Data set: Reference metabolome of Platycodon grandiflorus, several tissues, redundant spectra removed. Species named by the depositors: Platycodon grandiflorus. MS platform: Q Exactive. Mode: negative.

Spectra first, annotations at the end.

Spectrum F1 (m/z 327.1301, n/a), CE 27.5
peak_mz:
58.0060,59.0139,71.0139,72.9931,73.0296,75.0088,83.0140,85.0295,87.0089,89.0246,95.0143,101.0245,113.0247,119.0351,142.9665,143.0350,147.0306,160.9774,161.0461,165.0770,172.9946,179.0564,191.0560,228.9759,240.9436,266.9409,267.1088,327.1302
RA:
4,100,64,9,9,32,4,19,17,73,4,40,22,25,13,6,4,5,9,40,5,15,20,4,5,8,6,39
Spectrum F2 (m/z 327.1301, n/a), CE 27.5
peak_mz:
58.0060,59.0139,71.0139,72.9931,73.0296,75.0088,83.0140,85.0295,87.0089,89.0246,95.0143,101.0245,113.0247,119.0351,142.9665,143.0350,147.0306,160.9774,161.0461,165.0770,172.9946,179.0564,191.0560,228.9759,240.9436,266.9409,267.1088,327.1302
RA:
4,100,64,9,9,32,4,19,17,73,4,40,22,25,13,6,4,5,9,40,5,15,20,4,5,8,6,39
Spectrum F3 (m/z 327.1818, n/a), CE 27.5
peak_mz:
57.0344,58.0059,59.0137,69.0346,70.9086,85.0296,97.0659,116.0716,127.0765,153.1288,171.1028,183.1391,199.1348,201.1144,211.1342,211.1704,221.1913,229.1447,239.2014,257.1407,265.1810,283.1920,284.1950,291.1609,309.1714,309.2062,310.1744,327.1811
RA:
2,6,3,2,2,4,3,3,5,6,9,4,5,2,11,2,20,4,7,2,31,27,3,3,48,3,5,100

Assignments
F1 (327.1301): Composition C12H23O10-; not identified further.
Peak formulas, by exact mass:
- 59.0139 = C2H3O2-
- 71.0139 = C3H3O2-
- 72.9931 = C2HO3-
- 73.0296 = C3H5O2-
- 75.0088 = C2H3O3-
- 85.0295 = C4H5O2-
- 87.0089 = C3H3O3-
- 89.0246 = C3H5O3-
- 95.0143 = C5H3O2-
- 101.0245 = C4H5O3-
- 113.0247 = C5H5O3-
- 119.0351 = C4H7O4-
- 143.0350 = C6H7O4-
- 161.0461 = C6H9O5-
- 165.0770 = C6H13O5-
- 172.9946 = C2H5O9-
- 179.0564 = C6H11O6-
- 191.0560 = C7H11O6-
- 267.1088 = C10H19O8- (C2H4O2 lost)
- 327.1302 = C12H23O10- precursor
F2 (327.1301): Composition C12H23O10-; not identified further.
Peak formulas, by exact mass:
- 59.0139 = C2H3O2-
- 71.0139 = C3H3O2-
- 72.9931 = C2HO3-
- 73.0296 = C3H5O2-
- 75.0088 = C2H3O3-
- 85.0295 = C4H5O2-
- 87.0089 = C3H3O3-
- 89.0246 = C3H5O3-
- 95.0143 = C5H3O2-
- 101.0245 = C4H5O3-
- 113.0247 = C5H5O3-
- 119.0351 = C4H7O4-
- 143.0350 = C6H7O4-
- 161.0461 = C6H9O5-
- 165.0770 = C6H13O5-
- 172.9946 = C2H5O9-
- 179.0564 = C6H11O6-
- 191.0560 = C7H11O6-
- 267.1088 = C10H19O8- (C2H4O2 lost)
- 327.1302 = C12H23O10- precursor
F3 (327.1818): Ion C17H27O6-, likely [M-H]- of C17H28O6; structure open.
Peak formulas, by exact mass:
- 57.0344 = C3H5O-
- 59.0137 = C2H3O2-
- 69.0346 = C4H5O-
- 85.0296 = C4H5O2-
- 97.0659 = C6H9O-
- 127.0765 = C7H11O2-
- 153.1288 = C10H17O-
- 171.1028 = C9H15O3-
- 183.1391 = C11H19O2-
- 199.1348 = C11H19O3-
- 201.1144 = C10H17O4-
- 211.1342 = C12H19O3-
- 211.1704 = C13H23O2-
- 221.1913 = C15H25O-
- 229.1447 = C12H21O4- (C5H6O2 lost)
- 239.2014 = C15H27O2- (C2O4 lost)
- 257.1407 = C13H21O5- (C4H6O lost)
- 265.1810 = C16H25O3- (CH2O3 lost)
- 283.1920 = C16H27O4- (CO2 lost)
- 291.1609 = C17H23O4- (2 H2O lost)
- 309.1714 = C17H25O5- (H2O lost)
- 327.1811 = C17H27O6- precursor
Chance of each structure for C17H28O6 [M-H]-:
- CCCCCCCCCCC(C(=O)O)C1(C(=O)O)CCC(=O)O1: 17%
- CC1(CCCCCCCCC(=O)O)CC2(C)OC(=O)CC2OO1: 4%
- other: 79%
